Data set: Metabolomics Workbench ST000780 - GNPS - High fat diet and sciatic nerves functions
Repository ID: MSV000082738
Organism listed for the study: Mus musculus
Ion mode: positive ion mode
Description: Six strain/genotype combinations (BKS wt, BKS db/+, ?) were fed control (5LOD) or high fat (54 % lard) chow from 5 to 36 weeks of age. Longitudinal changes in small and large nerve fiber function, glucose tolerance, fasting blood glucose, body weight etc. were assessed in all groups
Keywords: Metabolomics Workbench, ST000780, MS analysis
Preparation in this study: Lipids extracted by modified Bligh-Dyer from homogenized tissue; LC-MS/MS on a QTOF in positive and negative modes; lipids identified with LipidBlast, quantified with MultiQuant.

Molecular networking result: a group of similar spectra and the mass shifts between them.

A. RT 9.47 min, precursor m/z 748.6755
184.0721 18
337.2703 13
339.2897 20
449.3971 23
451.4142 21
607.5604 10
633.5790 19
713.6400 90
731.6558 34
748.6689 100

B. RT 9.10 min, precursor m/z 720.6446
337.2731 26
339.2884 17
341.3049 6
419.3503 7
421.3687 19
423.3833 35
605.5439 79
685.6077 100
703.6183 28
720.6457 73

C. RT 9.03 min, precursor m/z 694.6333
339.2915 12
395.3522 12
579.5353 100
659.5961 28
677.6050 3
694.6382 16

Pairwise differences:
B vs C: delta m/z 26.0113, +C2H2
A vs B: delta m/z 28.0309, +C2H4

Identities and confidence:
C: Ion C43H84NO5+, likely [M+NH4]+ of C43H80O5; structure open. Class: Glycerolipids.
B: DG 42:3, C45H82O5, [M+NH4]+; diacylglycerol by its class-specific fragments. Sum composition; the individual chains are not resolved.
A: Fragments are those of a diacylglycerol. Mass fits DG 44:3, C47H86O5, as [M+NH4]+. Sum composition; the individual chains are not resolved.
